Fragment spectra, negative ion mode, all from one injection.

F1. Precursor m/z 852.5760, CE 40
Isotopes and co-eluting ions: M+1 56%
303.2338 100 C20H31O2-
281.2497 96 C18H33O2-
792.5555 87 C45H79NO8P- loss of C2H4O2
78.9585 57 O3P-
329.2488 36 C22H33O2-
255.2331 34 C16H31O2-
92.0853 18
304.3037 7
210.2398 6
177.8832 6
136.9242 6
177.8998 5
112.9886 5 C4HO4-
112.0022 5
Annotation: PC 38:5, C46H82NO8P, [M+HCOO]-; phosphatidylcholine by its class-specific fragments. Only the total of carbons and double bonds is known. Eluted at 16.3 min.

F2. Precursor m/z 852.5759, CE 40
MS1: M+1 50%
303.2337 100 C20H31O2-
281.2486 78 C18H33O2-
792.5579 74
92.0842 51
78.9584 48 O3P-
329.2493 30 C22H33O2-
255.2333 25 C16H31O2-
168.0432 8 C4H11NO4P-
507.1564 5
176.0511 5
91.0338 5
295.2037 5 C14H32O4P-
308.9577 4
Annotation: Level 3: PC 18:1_20:4 | C46H82NO8P | [M+HCOO]-. Double-bond positions are not determined. Eluted at 15.6 min.

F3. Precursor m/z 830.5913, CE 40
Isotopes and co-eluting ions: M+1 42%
279.2325 100 C18H31O2-
283.2643 33 C18H35O2-
770.5693 27 C43H81NO8P- loss of C2H4O2
78.9585 25 O3P-
92.0845 8
135.9445 4
Annotation: PC 18:0_18:2, C44H84NO8P, [M+HCOO]-; phosphatidylcholine by its class-specific fragments. Eluted at 15.8 min.

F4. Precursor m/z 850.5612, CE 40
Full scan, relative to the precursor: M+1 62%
279.2339 100 C18H31O2-
303.2318 62
790.5399 56 C45H77NO8P- loss of C2H4O2
78.9586 43 O3P-
116.9296 12
550.8038 11
168.0435 11 C4H11NO4P-
516.6129 10
61.0311 10
172.0056 10
97.1145 9
Annotation: PC 18:2_20:4, C46H80NO8P, [M+HCOO]-; phosphatidylcholine by its class-specific fragments. Eluted at 16.4 min.

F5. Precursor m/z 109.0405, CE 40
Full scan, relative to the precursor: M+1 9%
67.0296 100 C3H3N2- loss of C2H2O
109.0407 59 C5H5N2O- precursor
92.0857 12
65.0137 12 C3HN2- loss of C2H4O
82.0292 10 C4H4NO- loss of HCN
58.0292 10
64.9454 9
54.9625 7
63.0098 7
Annotation: C5H5N2O-; most likely C5H6N2O as [M-H]-. No structure assigned. Eluted at 15.7 min.
Ranked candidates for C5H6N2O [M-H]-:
  N-[(Z)-2-cyanoethenyl]acetamide, CC(=O)NC=CC#N 43%
  N-(1-cyanoethenyl)acetamide, C=C(C#N)NC(C)=O 8%
  none of these 49%

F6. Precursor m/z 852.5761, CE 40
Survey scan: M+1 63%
303.2330 100 C20H31O2-
281.2491 82 C18H33O2-
792.5538 61 C45H79NO8P- loss of C2H4O2
78.9586 43 O3P-
255.2332 17 C16H31O2-
329.2492 16 C22H33O2-
699.6326 9
92.0862 8
168.0433 8 C4H11NO4P-
438.2858 8 C24H40NO6-
534.3019 7
Annotation: [M+HCOO]- of PC 18:1_20:4, C46H82NO8P (rule-based lipid annotation). Eluted at 15.8 min.

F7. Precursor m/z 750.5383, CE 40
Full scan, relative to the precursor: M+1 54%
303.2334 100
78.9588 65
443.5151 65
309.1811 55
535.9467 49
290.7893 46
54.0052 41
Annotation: No annotation. Eluted at 16.2 min.

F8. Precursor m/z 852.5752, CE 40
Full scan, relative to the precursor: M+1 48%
303.2336 100 C20H31O2-
792.5559 91 C45H79NO8P- loss of C2H4O2
281.2502 89
78.9585 62 O3P-
255.2334 31 C16H31O2-
329.2496 20 C22H33O2-
168.0434 19 C4H11NO4P-
224.0710 8 C14H10NO2-
506.3308 7
304.2373 7
526.9299 5
66.9549 5
84.0110 5
97.9207 5
Annotation: Lipid: PC 18:1_20:4 (C46H82NO8P, [M+HCOO]-). Chain lengths come from the fragments; sn-positions and double-bond positions are open. Eluted at 16.5 min.

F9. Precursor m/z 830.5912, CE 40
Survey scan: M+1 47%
279.2339 100 C18H31O2-
283.2650 38 C18H35O2-
770.5703 22 C43H81NO8P- loss of C2H4O2
78.9584 21 O3P-
168.0432 3
283.2373 3
281.2473 3
771.5862 2
Annotation: Fragments are those of a phosphatidylcholine. Mass fits PC 18:0_18:2, C44H84NO8P, as [M+HCOO]-. Eluted at 16.3 min.

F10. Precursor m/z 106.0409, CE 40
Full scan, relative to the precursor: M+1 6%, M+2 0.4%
106.0409 100 C5H4N3- precursor
65.0139 16 C3HN2- loss of C2H3N
64.0186 12 C4H2N- loss of CH2N2
92.0841 2
79.0298 1 C4H3N2- loss of HCN
Annotation: C5H4N3-; most likely C5H5N3 as [M-H]-. No structure assigned. Eluted at 16.5 min.
Ranked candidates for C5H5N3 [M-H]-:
  2-(1-aminoethylidene)propanedinitrile, CC(N)=C(C#N)C#N 6%
  CC(CC#N)=NC#N (in silico) 5%
  none of these 89%

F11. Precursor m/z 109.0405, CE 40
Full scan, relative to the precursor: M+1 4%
67.0295 100 C3H3N2- loss of C2H2O
109.0407 54 C5H5N2O- precursor
82.0293 25 C4H4NO- loss of HCN
64.9451 12
58.0292 12
68.0138 11 C3H2NO- loss of C2H3N
65.9980 8 C3NO- loss of C2H5N
65.0139 8 C3HN2- loss of C2H4O
92.0819 8
92.0864 6
83.0430 6
56.0826 6
Annotation: C5H5N2O-; most likely C5H6N2O as [M-H]-. No structure assigned. Eluted at 16.4 min.
Ranked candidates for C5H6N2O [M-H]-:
  N-[(Z)-2-cyanoethenyl]acetamide, CC(=O)NC=CC#N 43%
  N-(1-cyanoethenyl)acetamide, C=C(C#N)NC(C)=O 8%
  none of these 49%

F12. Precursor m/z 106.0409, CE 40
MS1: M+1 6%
106.0409 100 C5H4N3- precursor
65.0139 16 C3HN2- loss of C2H3N
64.0186 11 C4H2N- loss of CH2N2
92.0865 3
79.0298 1 C4H3N2- loss of HCN
92.0802 1
Annotation: C5H4N3-; most likely C5H5N3 as [M-H]-. No structure assigned. Eluted at 16.3 min.
Ranked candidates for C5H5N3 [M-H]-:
  2-(1-aminoethylidene)propanedinitrile, CC(N)=C(C#N)C#N 6%
  CC(CC#N)=NC#N (in silico) 5%
  none of these 89%

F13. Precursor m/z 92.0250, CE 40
65.0139 100 C3HN2- loss of HCN
92.0250 55 C4H2N3- precursor
Annotation: C4H2N3-; most likely C4H3N3 as [M-H]-. No structure assigned. Eluted at 16.4 min.
Ranked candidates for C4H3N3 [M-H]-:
  2-(aminomethylidene)propanedinitrile, N#CC(C#N)=CN 29%
  2-aminobut-2-enedinitrile, N#CC=C(N)C#N 5%
  1H-pyrazole-4-carbonitrile, N#Cc1cn[nH]c1 4%
  none of these 62%

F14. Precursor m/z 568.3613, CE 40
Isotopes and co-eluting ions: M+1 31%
283.2651 100 C18H35O2-
508.3402 36 C25H51NO7P- loss of C2H4O2
78.9586 26 O3P-
93.0009 6
Annotation: Lipid LPC 18:0 (C26H54NO7P, [M+HCOO]-); chains and positions are not fixed. Eluted at 15.7 min.

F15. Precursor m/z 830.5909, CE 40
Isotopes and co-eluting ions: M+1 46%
279.2340 100 C18H31O2-
283.2650 41 C18H35O2-
770.5685 25
78.9588 20 O3P-
528.2974 4
605.2053 4
393.4508 4
258.2733 4
281.2464 4
114.8848 4
150.8791 4
254.1161 4
Annotation: phosphatidylcholine; PC 18:0_18:2; C44H84NO8P; [M+HCOO]-. Eluted at 16.0 min.

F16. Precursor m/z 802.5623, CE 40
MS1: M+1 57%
279.2343 100
92.0827 76
281.2498 42
78.9588 36 O3P-
255.2346 32
742.5384 31 C41H77NO8P- loss of C2H4O2
253.2166 26 C16H29O2-
186.9859 18
92.0874 16
Annotation: Level 3: PC 16:1_18:1 | C42H80NO8P | [M+HCOO]-. Eluted at 15.8 min.

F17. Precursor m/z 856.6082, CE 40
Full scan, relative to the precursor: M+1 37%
305.2493 100 C20H33O2-
796.5876 46 C45H83NO8P- loss of C2H4O2
92.0831 33
283.2648 26 C18H35O2-
806.5795 23
288.8069 22
135.0134 19
78.9582 19 O3P-
Annotation: Lipid: PC 18:0_20:3 (C46H86NO8P, [M+HCOO]-). Double-bond positions are not determined. Eluted at 16.2 min.

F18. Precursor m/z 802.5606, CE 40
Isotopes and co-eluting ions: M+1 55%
279.2338 100 C18H31O2-
255.2333 46 C16H31O2-
742.5396 29 C41H77NO8P- loss of C2H4O2
78.9584 27 O3P-
281.2486 26 C18H33O2-
253.2167 18 C16H29O2-
168.0432 4
92.0863 3
65.9304 3
439.0532 3
96.0907 3
Annotation: Level 3: PC 34:2 | C42H80NO8P | [M+HCOO]-. Eluted at 16.5 min.

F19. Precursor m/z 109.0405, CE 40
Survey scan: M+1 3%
67.0295 100 C3H3N2- loss of C2H2O
109.0408 52 C5H5N2O- precursor
82.0295 26 C4H4NO- loss of HCN
65.9980 9 C3NO- loss of C2H5N
64.9453 8
65.0139 8 C3HN2- loss of C2H4O
68.0136 8 C3H2NO- loss of C2H3N
52.0514 6
Annotation: C5H5N2O-; most likely C5H6N2O as [M-H]-. No structure assigned. Eluted at 15.9 min.
Ranked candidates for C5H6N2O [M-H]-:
  N-[(Z)-2-cyanoethenyl]acetamide, CC(=O)NC=CC#N 32%
  N-(1-cyanoethenyl)acetamide, C=C(C#N)NC(C)=O 12%
  1-Acetylimidazole, CC(=O)n1ccnc1 4%
  none of these 52%

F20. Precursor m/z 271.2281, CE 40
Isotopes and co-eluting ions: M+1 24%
225.2233 100 C15H29O- loss of CH2O2
271.2296 62 C16H31O3- precursor
123.0630 26
112.8486 24
Annotation: The ion is C16H31O3-. Possibly formed in the source. Eluted at 16.6 min.

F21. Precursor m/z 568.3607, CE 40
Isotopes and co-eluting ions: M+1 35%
283.2643 100 C18H35O2-
92.0841 98
508.3404 35 C25H51NO7P- loss of C2H4O2
78.9588 35 O3P-
315.3578 9
69.9444 8
Annotation: LPC 18:0, C26H54NO7P, [M+HCOO]-; lysophosphatidylcholine by its class-specific fragments. Eluted at 16.1 min.

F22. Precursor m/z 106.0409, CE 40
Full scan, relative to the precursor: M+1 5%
106.0409 100 C5H4N3- precursor
65.0139 14 C3HN2- loss of C2H3N
64.0186 8 C4H2N- loss of CH2N2
79.0298 1 C4H3N2- loss of HCN
92.0859 1
92.0816 1
Annotation: C5H4N3-; most likely C5H5N3 as [M-H]-. No structure assigned. Eluted at 16.2 min.
Ranked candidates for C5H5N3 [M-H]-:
  2-(1-aminoethylidene)propanedinitrile, CC(N)=C(C#N)C#N 6%
  CC(CC#N)=NC#N (in silico) 5%
  none of these 89%

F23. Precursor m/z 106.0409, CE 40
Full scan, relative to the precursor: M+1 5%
106.0409 100 C5H4N3- precursor
65.0139 13 C3HN2- loss of C2H3N
64.0186 9 C4H2N- loss of CH2N2
92.0863 4
79.0303 1 C4H3N2- loss of HCN
101.8670 1
Annotation: C5H4N3-; most likely C5H5N3 as [M-H]-. No structure assigned. Eluted at 15.6 min.
Ranked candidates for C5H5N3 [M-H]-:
  2-(1-aminoethylidene)propanedinitrile, CC(N)=C(C#N)C#N 6%
  CC(CC#N)=NC#N (in silico) 5%
  none of these 89%

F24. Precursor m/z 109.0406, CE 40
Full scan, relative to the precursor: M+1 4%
67.0296 100 C3H3N2- loss of C2H2O
109.0407 41 C5H5N2O- precursor
82.0295 15 C4H4NO- loss of HCN
64.9454 13
92.0835 11
65.9980 11 C3NO- loss of C2H5N
53.9781 6
Annotation: C5H5N2O-; most likely C5H6N2O as [M-H]-. No structure assigned. Eluted at 16.0 min.
Ranked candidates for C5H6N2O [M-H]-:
  N-[(Z)-2-cyanoethenyl]acetamide, CC(=O)NC=CC#N 43%
  N-(1-cyanoethenyl)acetamide, C=C(C#N)NC(C)=O 8%
  none of these 49%

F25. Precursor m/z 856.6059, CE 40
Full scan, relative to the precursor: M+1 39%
283.2646 100 C18H35O2-
305.2492 98 C20H33O2-
796.5880 41 C45H83NO8P- loss of C2H4O2
92.0829 27
200.7758 22
117.0793 21
126.0679 20
Annotation: Head-group and chain ions give phosphatidylcholine: PC 18:0_20:3, C46H86NO8P, [M+HCOO]-. Eluted at 15.7 min.

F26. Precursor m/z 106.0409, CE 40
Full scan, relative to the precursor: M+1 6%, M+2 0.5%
106.0409 100 C5H4N3- precursor
65.0139 17 C3HN2- loss of C2H3N
64.0186 12 C4H2N- loss of CH2N2
92.0835 1
79.0297 1 C4H3N2- loss of HCN
Annotation: C5H4N3-; most likely C5H5N3 as [M-H]-. No structure assigned. Eluted at 16.0 min.
Ranked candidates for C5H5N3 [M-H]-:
  2-(1-aminoethylidene)propanedinitrile, CC(N)=C(C#N)C#N 6%
  CC(CC#N)=NC#N (in silico) 5%
  none of these 89%

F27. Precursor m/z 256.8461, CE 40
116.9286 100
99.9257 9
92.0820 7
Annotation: Not annotated. Eluted at 16.1 min.

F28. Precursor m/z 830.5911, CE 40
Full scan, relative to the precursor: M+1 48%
279.2339 100 C18H31O2-
283.2648 42 C18H35O2-
770.5716 32 C43H81NO8P- loss of C2H4O2
78.9586 20 O3P-
92.0826 14
61.9980 3
398.3759 3
380.3067 3
504.6697 3
420.6811 2
142.0012 2
Annotation: phosphatidylcholine; PC 18:0_18:2; C44H84NO8P; [M+HCOO]-. Eluted at 16.2 min.

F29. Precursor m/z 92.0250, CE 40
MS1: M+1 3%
65.0139 100 C3HN2- loss of HCN
92.0250 71 C4H2N3- precursor
Annotation: C4H2N3-; most likely C4H3N3 as [M-H]-. No structure assigned. Class: Organonitrogen compounds. Eluted at 15.8 min.
Ranked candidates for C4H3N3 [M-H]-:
  2-(aminomethylidene)propanedinitrile, N#CC(C#N)=CN 29%
  2-aminobut-2-enedinitrile, N#CC=C(N)C#N 5%
  1H-pyrazole-4-carbonitrile, N#Cc1cn[nH]c1 4%
  none of these 62%

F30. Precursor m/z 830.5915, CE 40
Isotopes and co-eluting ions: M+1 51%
279.2341 100
283.2649 43 C18H35O2-
770.5710 33 C43H81NO8P- loss of C2H4O2
78.9585 22 O3P-
168.0432 6 C4H11NO4P-
281.2476 2
Annotation: phosphatidylcholine; PC 18:0_18:2; C44H84NO8P; [M+HCOO]-. Eluted at 16.5 min.

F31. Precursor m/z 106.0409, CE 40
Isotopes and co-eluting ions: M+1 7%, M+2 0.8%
106.0409 100 C5H4N3- precursor
65.0139 18 C3HN2- loss of C2H3N
64.0186 11 C4H2N- loss of CH2N2
79.0298 1 C4H3N2- loss of HCN
56.0533 1
Annotation: C5H4N3-; most likely C5H5N3 as [M-H]-. No structure assigned. Eluted at 15.8 min.
Ranked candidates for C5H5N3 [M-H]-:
  2-(1-aminoethylidene)propanedinitrile, CC(N)=C(C#N)C#N 6%
  CC(CC#N)=NC#N (in silico) 5%
  none of these 89%

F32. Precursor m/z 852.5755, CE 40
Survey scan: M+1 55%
281.2495 100 C18H33O2-
303.2342 92
792.5572 90 C45H79NO8P- loss of C2H4O2
78.9585 58 O3P-
255.2328 29 C16H31O2-
329.2491 15 C22H33O2-
474.4361 8
348.3429 7
Annotation: Level 3: PC 18:1_20:4 | C46H82NO8P | [M+HCOO]-. Double-bond positions are not determined. Eluted at 16.1 min.

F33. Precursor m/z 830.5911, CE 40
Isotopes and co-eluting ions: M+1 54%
279.2328 100 C18H31O2-
283.2650 34 C18H35O2-
770.5750 27
78.9587 20 O3P-
92.0837 4
607.8129 2
62.9294 2
354.9567 2
Annotation: Fragments are those of a phosphatidylcholine. Mass fits PC 18:0_18:2, C44H84NO8P, as [M+HCOO]-. Eluted at 15.6 min.

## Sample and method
Species: Canis lupus familiaris
Acquired on: Thermo Q Exactive Orbitrap
Study design: Serum metabolomes of diabetic dogs were compared with breed-matched healthy control dogs to test whether they resemble human type 1 diabetes. Untargeted LC-MS was run in positive and negative ion modes.
Material: serum
Sample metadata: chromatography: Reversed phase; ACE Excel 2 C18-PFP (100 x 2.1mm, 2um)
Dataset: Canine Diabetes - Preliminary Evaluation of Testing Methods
